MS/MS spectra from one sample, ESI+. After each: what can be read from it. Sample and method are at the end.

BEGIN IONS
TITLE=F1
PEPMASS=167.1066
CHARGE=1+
167.107 100 C10H15O2+ (precursor)
149.096 24 C10H13O+ (loss of H2O)
149.060 4
139.112 1 C9H15O+ (loss of CO)
139.076 3 C8H11O2+ (loss of C2H4)
139.039 2
135.044 2
131.086 3 C10H11+ (loss of 2 H2O)
125.096 7 C8H13O+ (loss of C2H2O)
125.060 3 C7H9O2+ (loss of C3H6)
123.081 1
121.101 8 C9H13+ (loss of CH2O2)
121.065 3 C8H9O+ (loss of C2H6O)
109.065 34 C7H9O+ (loss of C3H6O)
107.086 15 C8H11+ (loss of C2H4O2)
107.049 16 C7H7O+ (loss of C3H8O)
97.101 2 C7H13+ (loss of C3H2O2)
95.049 3 C6H7O+ (loss of C4H8O)
93.070 4 C7H9+ (loss of C3H6O2)
81.070 1 C6H9+ (loss of C4H6O2)
79.054 3 C6H7+ (loss of C4H8O2)
55.018 1
END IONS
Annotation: Composition C10H15O2+; not identified further. Observed at 12.0 min.

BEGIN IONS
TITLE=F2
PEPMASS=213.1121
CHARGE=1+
213.112 55 C11H17O4+ (precursor)
195.102 87 C11H15O3+ (loss of H2O)
181.086 45 C10H13O3+ (loss of CH4O)
181.049 16
177.091 100 C11H13O2+ (loss of 2 H2O)
167.107 27 C10H15O2+ (loss of CH2O2)
167.070 15 C9H11O3+ (loss of C2H6O)
163.075 37 C10H11O2+ (loss of CH6O2)
159.080 15 C11H11O+ (loss of 3 H2O)
155.086 17
155.070 20 C8H11O3+ (loss of C3H6O)
153.091 46 C9H13O2+ (loss of C2H4O2)
153.055 32 C8H9O3+ (loss of C3H8O)
149.096 40 C10H13O+ (loss of CH2O2 + H2O)
139.075 23 C8H11O2+ (loss of C3H6O2)
135.080 47 C9H11O+ (loss of C2H6O3)
121.065 18 C8H9O+ (loss of C3H8O3)
111.080 20 C7H11O+
111.044 23 C6H7O2+
109.065 14 C7H9O+
107.086 34 C8H11+
93.070 18 C7H9+
END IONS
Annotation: Composition C11H17O4+; not identified further. Observed at 12.0 min.

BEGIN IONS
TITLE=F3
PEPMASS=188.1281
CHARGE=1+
188.128 3 C9H18NO3+ (precursor)
174.113 30 C8H16NO3+ (loss of CH2)
174.084 2
157.086 15 C8H13O3+ (loss of CH5N)
156.102 100 C8H14NO2+ (loss of CH4O)
156.074 3
143.107 5 C8H15O2+ (loss of CH3NO)
139.075 60 C8H11O2+ (loss of CH7NO)
138.091 10 C8H12NO+ (loss of CH6O2)
138.063 65
137.060 9
129.091 2
128.107 22 C7H14NO+ (loss of C2H4O2)
128.079 3
111.080 32 C7H11O+ (loss of C2H7NO2)
110.096 3
110.068 17
109.065 5 C7H9O+ (loss of C2H9NO2)
83.086 29 C6H11+
82.073 5
69.070 3
55.055 3
END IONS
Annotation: Composition C9H18NO3+; not identified further. Observed at 12.0 min.
Ranked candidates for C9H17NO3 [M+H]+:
methyl 8-amino-8-oxooctanoate, COC(=O)CCCCCCC(N)=O: 0.15
other: 0.85

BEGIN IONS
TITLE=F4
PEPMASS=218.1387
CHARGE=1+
201.112 5 C10H17O4+ (loss of NH3)
200.165 4
183.102 14 C10H15O3+ (loss of H2O + NH3)
169.086 100 C9H13O3+ (loss of CH7NO)
169.050 3
159.102 13 C8H15O3+ (loss of C2H5NO)
151.075 51 C9H11O2+ (loss of CH9NO2)
144.139 3
141.091 9 C8H13O2+ (loss of C2H7NO2)
127.075 16 C7H11O2+ (loss of C3H9NO2)
126.128 2
123.080 4 C8H11O+ (loss of C2H9NO3)
109.065 3
95.086 6 C7H11+
END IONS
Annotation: Composition C10H20NO4+; not identified further. Observed at 12.1 min.

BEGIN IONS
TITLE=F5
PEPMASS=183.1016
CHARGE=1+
183.101 6 C10H15O3+ (precursor)
165.091 5 C10H13O2+ (loss of H2O)
151.075 100 C9H11O2+ (loss of CH4O)
141.091 3
137.096 5 C9H13O+ (loss of CH2O2)
133.065 7 C9H9O+ (loss of CH6O2)
123.080 27 C8H11O+ (loss of C2H4O2)
123.044 3
109.065 27 C7H9O+ (loss of C3H6O2)
105.070 6 C8H9+ (loss of C2H6O3)
105.034 11 C7H5O+ (loss of C3H10O2)
95.086 7 C7H11+ (loss of C3H4O3)
95.049 5 C6H7O+ (loss of C4H8O2)
81.070 6 C6H9+
79.054 3
END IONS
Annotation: Composition C10H15O3+; not identified further. Observed at 12.1 min.

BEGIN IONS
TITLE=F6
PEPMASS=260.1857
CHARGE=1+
260.186 79 C13H26NO4+ (precursor)
211.133 3
186.149 100 C10H20NO2+ (loss of C3H6O2)
183.138 2
179.107 12 C11H15O2+ (loss of C2H11NO2)
161.096 6 C11H13O+ (loss of C2H13NO3)
154.123 19 C9H16NO+
151.112 8 C10H15O+
133.101 13 C10H13+
109.101 3
END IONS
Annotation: Composition C13H26NO4+; not identified further. Observed at 12.2 min.

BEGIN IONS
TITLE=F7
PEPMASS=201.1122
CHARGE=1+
201.112 4 C10H17O4+ (precursor)
183.102 12 C10H15O3+ (loss of H2O)
173.096 4
169.086 100 C9H13O3+ (loss of CH4O)
169.050 10
165.091 13 C10H13O2+ (loss of 2 H2O)
155.107 4
151.076 75 C9H11O2+ (loss of CH6O2)
143.070 4 C7H11O3+ (loss of C3H6O)
141.091 20 C8H13O2+ (loss of C2H4O2)
141.055 8 C7H9O3+ (loss of C3H8O)
137.096 8 C9H13O+ (loss of CH2O2 + H2O)
137.023 7
127.075 49 C7H11O2+ (loss of C3H6O2)
123.081 16 C8H11O+ (loss of C2H6O3)
111.044 4
109.065 11 C7H9O+ (loss of C3H8O3)
101.060 4
99.044 4
95.086 6 C7H11+
83.049 4 C5H7O+
81.070 4 C6H9+
END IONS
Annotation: Composition C10H17O4+; not identified further. Observed at 12.2 min.

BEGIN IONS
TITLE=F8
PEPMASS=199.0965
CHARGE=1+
199.097 9 C10H15O4+ (precursor)
185.081 7 C9H13O4+ (loss of CH2)
181.122 6
181.086 16 C10H13O3+ (loss of H2O)
167.070 47 C9H11O3+ (loss of CH4O)
153.091 9 C9H13O2+ (loss of CH2O2)
149.060 13 C9H9O2+ (loss of CH6O2)
139.076 100 C8H11O2+ (loss of C2H4O2)
139.039 7 C7H7O3+ (loss of C3H8O)
125.060 9 C7H9O2+ (loss of C3H6O2)
123.081 7 C8H11O+ (loss of C2H4O3)
121.101 7 C9H13+ (loss of CH2O4)
121.065 55 C8H9O+ (loss of C2H6O3)
111.117 20 C8H15+ (loss of C2O4)
111.081 20 C7H11O+ (loss of C3H4O3)
111.044 5 C6H7O2+ (loss of C4H8O2)
107.086 5 C8H11+ (loss of C2H4O4)
97.065 6 C6H9O+
95.086 6 C7H11+
93.070 24 C7H9+
83.086 7 C6H11+
69.070 20 C5H9+
END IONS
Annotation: Composition C10H15O4+; not identified further. Observed at 12.2 min.

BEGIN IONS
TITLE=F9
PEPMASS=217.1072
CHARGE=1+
217.107 33 C10H17O5+ (precursor)
199.097 9 C10H15O4+ (loss of H2O)
198.950 29
189.091 4
185.081 8 C9H13O4+ (loss of CH4O)
173.081 29 C8H13O4+ (loss of C2H4O)
171.102 7 C9H15O3+ (loss of CH2O2)
167.070 60 C9H11O3+ (loss of CH6O2)
157.102 3
157.086 5 C8H13O3+ (loss of C2H4O2)
155.070 24 C8H11O3+ (loss of C2H6O2)
139.076 100 C8H11O2+ (loss of C2H6O3)
129.070 3
129.055 7 C6H9O3+ (loss of C4H8O2)
121.065 4 C8H9O+ (loss of C2H8O4)
111.117 14 C8H15+
111.081 10 C7H11O+
111.044 13 C6H7O2+
101.060 3
93.070 11 C7H9+
89.060 5 C4H9O2+
69.070 9 C5H9+
END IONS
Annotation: Ion C10H17O5+, likely [M+H]+ of C10H16O5; structure open. Observed at 12.2 min.

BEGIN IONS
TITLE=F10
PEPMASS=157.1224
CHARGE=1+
157.122 29 C9H17O2+ (precursor)
143.070 9
139.112 87 C9H15O+ (loss of H2O)
139.075 67
133.050 11
125.060 41
121.101 52 C9H13+ (loss of 2 H2O)
111.117 35 C8H15+ (loss of CH2O2)
111.080 47 C7H11O+ (loss of C2H6O)
97.101 56 C7H13+ (loss of C2H4O2)
97.065 81 C6H9O+ (loss of C3H8O)
97.028 9
95.086 32 C7H11+ (loss of C2H6O2)
93.070 48 C7H9+ (loss of C2H8O2)
83.086 28 C6H11+ (loss of C3H6O2)
83.049 17 C5H7O+ (loss of C4H10O)
81.070 37 C6H9+ (loss of C3H8O2)
79.054 17 C6H7+ (loss of C3H10O2)
69.070 100 C5H9+ (loss of C4H8O2)
67.054 10 C5H7+ (loss of C4H10O2)
57.070 10 C4H9+
55.055 27 C4H7+
END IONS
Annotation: Ion C9H17O2+, likely [M+H]+ of C9H16O2; structure open. Observed at 12.2 min.

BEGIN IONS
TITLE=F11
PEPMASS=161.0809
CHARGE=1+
129.055 74 C6H9O3+ (loss of CH4O)
101.060 100 C5H9O2+ (loss of C2H4O2)
59.049 10 C3H7O+
END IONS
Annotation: Ion C7H13O4+, likely [M+H]+ of C7H12O4; structure open. Observed at 12.2 min.
Ranked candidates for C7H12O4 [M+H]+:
Dimethyl glutarate, COC(=O)CCCC(=O)OC: 0.37
Methyl hexanedioate, COC(=O)CCCCC(=O)O: 0.04
dimethyl 2-methylbutanedioate, COC(=O)CC(C)C(=O)OC: 0.03
other: 0.56

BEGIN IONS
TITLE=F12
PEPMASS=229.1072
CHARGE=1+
229.108 13 C11H17O5+ (precursor)
211.133 14
211.097 20 C11H15O4+ (loss of H2O)
201.092 11
197.101 12
197.081 38 C10H13O4+ (loss of CH4O)
193.122 14
183.102 27 C10H15O3+ (loss of CH2O2)
179.070 28 C10H11O3+ (loss of CH6O2)
169.086 100 C9H13O3+ (loss of C2H4O2)
165.091 10 C10H13O2+ (loss of CH2O2 + H2O)
165.074 17
165.055 11 C9H9O3+ (loss of C2H8O2)
155.070 32 C8H11O3+ (loss of C3H6O2)
151.075 39 C9H11O2+ (loss of C2H6O3)
141.091 27 C8H13O2+ (loss of C3H4O3)
137.060 25 C8H9O2+ (loss of C3H8O3)
127.076 12 C7H11O2+
123.080 29 C8H11O+
109.065 47 C7H9O+
105.070 9 C8H9+
95.086 11 C7H11+
END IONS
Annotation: Ion C11H17O5+, likely [M+H]+ of C11H16O5; structure open. Observed at 12.2 min.

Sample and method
Listed for the study as a whole: Synechococcus, environmental samples
Acquired on: Q Exactive HF
Preparation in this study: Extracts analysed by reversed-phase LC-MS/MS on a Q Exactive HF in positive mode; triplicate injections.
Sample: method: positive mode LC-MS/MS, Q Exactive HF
Title: DOM Interlab-LCMS 2021 - Lab24
Tags: InterLab Study, DOM
